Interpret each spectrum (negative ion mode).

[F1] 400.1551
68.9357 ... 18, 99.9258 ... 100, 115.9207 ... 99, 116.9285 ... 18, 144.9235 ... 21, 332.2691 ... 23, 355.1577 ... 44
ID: No annotation. CE 27.5.

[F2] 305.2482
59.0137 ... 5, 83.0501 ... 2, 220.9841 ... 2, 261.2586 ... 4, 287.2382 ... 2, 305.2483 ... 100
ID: Ion C20H33O2-, likely [M-H]- of C20H34O2; structure open. Likely class: Fatty Acyls. (p = 0.97). CE 27.5.
Assigned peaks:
  59.0137 = C2H3O2-
  83.0501 = C5H7O-
  261.2586 = C19H33- (CO2 lost)
  287.2382 = C20H31O- (H2O lost)
  305.2483 = C20H33O2- precursor

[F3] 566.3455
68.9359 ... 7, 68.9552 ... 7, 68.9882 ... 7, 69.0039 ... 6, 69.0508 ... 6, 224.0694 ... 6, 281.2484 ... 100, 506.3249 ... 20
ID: [M+HCOO]- of LPC 18:1, C26H52NO7P (rule-based lipid annotation). Double-bond position and branching are not determined. CE 27.5.
Assigned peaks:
  224.0694 = C7H15NO5P-
  281.2484 = C18H33O2-
  506.3249 = C25H49NO7P- (C2H4O2 lost)

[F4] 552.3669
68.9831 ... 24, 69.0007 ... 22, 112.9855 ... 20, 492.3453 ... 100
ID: Ion formula C27H55NO8P-; adduct and structure open. (p = 0.99). CE 27.5.
Assigned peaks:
  492.3453 = C25H51NO6P- (C2H4O2 lost)

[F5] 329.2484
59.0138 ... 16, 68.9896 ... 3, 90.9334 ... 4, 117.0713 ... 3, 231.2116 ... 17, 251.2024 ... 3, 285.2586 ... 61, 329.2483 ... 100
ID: Ion formula C22H33O2-; adduct and structure open. Likely class: Fatty Acyls. (p = 1.00). CE 27.5.
Assigned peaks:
  59.0138 = C2H3O2-
  117.0713 = C9H9-
  231.2116 = C17H27- (C5H6O2 lost)
  251.2024 = C16H27O2- (C6H6 lost)
  285.2586 = C21H33- (CO2 lost)
  329.2483 = C22H33O2- precursor

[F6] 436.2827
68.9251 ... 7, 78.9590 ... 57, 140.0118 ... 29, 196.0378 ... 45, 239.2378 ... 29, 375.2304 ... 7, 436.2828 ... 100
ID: Ion formula C21H43NO6P-; adduct and structure open. Likely class: Glycerophospholipids. (p = 1.00). CE 27.5.
Assigned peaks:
  78.9590 = O3P-
  140.0118 = C2H7NO4P-
  196.0378 = C5H11NO5P-
  239.2378 = C16H31O- (C5H12NO5P lost)
  375.2304 = C19H36O5P- (C2H7NO lost)
  436.2828 = C21H43NO6P- precursor

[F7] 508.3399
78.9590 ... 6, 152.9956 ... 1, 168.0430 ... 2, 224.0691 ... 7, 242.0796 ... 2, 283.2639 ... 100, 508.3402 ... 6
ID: Ion C25H51NO7P-, likely [M-H]- of C25H52NO7P; structure open. Likely class: Glycerophospholipids. (p = 0.99). CE 27.5.
Assigned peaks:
  78.9590 = O3P-
  224.0691 = C7H15NO5P-
  283.2639 = C18H35O2-
  508.3402 = C25H51NO7P- precursor
Candidates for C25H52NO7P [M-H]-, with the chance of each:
  0.47 CCCCCCCCCCCCCCCCCC(=O)OCC(O)COP(=O)(O)OCCN(C)C
  0.53 something else

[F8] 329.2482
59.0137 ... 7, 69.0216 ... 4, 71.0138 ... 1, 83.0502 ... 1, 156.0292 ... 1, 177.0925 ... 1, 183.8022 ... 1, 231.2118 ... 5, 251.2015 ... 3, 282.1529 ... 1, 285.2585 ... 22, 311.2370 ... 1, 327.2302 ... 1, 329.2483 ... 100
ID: Ion C22H33O2-, likely [M-H]- of C22H34O2; structure open. Likely class: Fatty Acyls. (p = 0.94). CE 27.5.
Assigned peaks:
  59.0137 = C2H3O2-
  71.0138 = C3H3O2-
  83.0502 = C5H7O-
  177.0925 = C11H13O2- (C11H20 lost)
  231.2118 = C17H27- (C5H6O2 lost)
  251.2015 = C16H27O2- (C6H6 lost)
  285.2585 = C21H33- (CO2 lost)
  311.2370 = C22H31O- (H2O lost)
  329.2483 = C22H33O2- precursor
